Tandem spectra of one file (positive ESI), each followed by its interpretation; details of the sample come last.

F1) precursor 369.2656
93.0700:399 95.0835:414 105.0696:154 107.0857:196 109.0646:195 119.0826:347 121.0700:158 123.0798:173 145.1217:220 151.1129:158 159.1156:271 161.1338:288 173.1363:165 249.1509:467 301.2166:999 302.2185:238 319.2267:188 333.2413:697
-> Ion formula C21H37O5+; adduct and structure open. (p = 0.95). RT 3.8 min.

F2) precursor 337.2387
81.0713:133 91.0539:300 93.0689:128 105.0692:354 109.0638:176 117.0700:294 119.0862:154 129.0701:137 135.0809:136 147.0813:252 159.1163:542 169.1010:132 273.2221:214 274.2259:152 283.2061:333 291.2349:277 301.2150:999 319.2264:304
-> Fragment formulas: 301.2150 C20H29O2+, 159.1163 C12H15+, 105.0692 C8H9+. Ion formula C20H33O4+; adduct and structure open. (p = 1.00). RT 3.9 min.

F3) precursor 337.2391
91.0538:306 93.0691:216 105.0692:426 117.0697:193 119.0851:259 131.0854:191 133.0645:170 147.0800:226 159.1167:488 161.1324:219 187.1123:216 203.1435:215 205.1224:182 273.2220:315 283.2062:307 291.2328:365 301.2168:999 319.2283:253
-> Fragments: 301.2168 C20H29O2+, 159.1167 C12H15+. Ion formula C20H33O4+; adduct and structure open. (p = 1.00). RT 4.0 min.

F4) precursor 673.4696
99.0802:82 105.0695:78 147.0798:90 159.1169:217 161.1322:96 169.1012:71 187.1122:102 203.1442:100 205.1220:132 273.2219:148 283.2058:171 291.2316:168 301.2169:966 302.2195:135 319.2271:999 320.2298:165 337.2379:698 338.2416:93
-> Ion formula C40H65O8+; adduct and structure open. (p = 1.00). RT 4.0 min.

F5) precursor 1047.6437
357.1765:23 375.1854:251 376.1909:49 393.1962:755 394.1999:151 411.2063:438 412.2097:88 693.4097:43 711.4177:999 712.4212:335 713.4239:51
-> No annotation. RT 4.0 min.

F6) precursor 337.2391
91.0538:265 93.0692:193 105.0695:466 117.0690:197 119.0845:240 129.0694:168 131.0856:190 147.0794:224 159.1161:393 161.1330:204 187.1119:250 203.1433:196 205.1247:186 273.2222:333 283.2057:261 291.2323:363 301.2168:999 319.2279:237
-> Ion formula C20H33O4+; adduct and structure open. (p = 1.00). RT 4.0 min.

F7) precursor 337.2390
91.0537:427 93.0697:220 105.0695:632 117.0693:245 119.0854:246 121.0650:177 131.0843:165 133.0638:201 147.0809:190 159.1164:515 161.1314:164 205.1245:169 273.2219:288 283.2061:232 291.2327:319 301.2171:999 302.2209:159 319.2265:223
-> Ion formula C20H33O4+; adduct and structure open. (p = 1.00). RT 4.0 min.

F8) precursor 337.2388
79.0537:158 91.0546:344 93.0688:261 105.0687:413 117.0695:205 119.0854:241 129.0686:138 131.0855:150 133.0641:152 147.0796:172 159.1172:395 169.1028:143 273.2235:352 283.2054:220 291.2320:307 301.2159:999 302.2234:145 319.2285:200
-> Ion formula C20H33O4+; adduct and structure open. (p = 1.00). RT 4.0 min.

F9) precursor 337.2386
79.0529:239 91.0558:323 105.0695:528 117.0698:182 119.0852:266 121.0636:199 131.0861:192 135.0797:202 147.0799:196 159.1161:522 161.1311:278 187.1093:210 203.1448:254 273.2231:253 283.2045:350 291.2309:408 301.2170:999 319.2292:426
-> Ion formula C20H33O4+; adduct and structure open. (p = 1.00). RT 4.0 min.

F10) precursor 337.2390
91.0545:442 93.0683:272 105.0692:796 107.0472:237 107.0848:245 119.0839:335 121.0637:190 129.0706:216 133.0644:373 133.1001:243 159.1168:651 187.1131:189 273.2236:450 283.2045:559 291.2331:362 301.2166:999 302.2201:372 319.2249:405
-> Ion formula C20H33O4+; adduct and structure open. (p = 1.00). RT 4.0 min.

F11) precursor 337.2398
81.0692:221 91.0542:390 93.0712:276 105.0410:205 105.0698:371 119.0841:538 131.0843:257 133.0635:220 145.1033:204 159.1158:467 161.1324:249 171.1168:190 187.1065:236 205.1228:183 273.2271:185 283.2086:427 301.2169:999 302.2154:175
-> Ion formula C20H33O4+; adduct and structure open. (p = 1.00). RT 4.0 min.
Candidates, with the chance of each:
alprostadil, CCCCCC(O)C=CC1C(O)CC(=O)C1CCCCCCC(=O)O as [M+H-H2O]+, p=0.30
PGB1, CCCCCC(O)C=CC1=C(CCCCCCC(=O)O)C(=O)CC1 as [M+H]+, p=0.30
not listed, p=0.40

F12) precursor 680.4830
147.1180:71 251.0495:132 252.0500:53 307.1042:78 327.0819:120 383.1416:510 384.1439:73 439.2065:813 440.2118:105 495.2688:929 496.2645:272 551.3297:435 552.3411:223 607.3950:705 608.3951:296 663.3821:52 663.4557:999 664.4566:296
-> Ion formula C42H67NO4P+; adduct and structure open. Class: Organic phosphoric acids and derivatives. (p = 0.94). RT 9.6 min.

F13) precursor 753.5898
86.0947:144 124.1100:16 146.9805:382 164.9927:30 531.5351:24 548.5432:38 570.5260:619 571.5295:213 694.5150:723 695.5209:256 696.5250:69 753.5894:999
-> Lipid SM 36:1;O2 (C41H83N2O6P, [M+Na]+); chains and positions are not fixed. (p = 0.94). RT 11.1 min.

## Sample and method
Acquired on: Maxis II HD
Preparation in this study: Commercial lipid standards diluted in solvent, 5 uL injected, positive ion mode on a Maxis II HD qTOF.
Run type: standard
Method: positive mode, Maxis II HD qTOF
Project: Lipid standards and lipid mixtures
Accession: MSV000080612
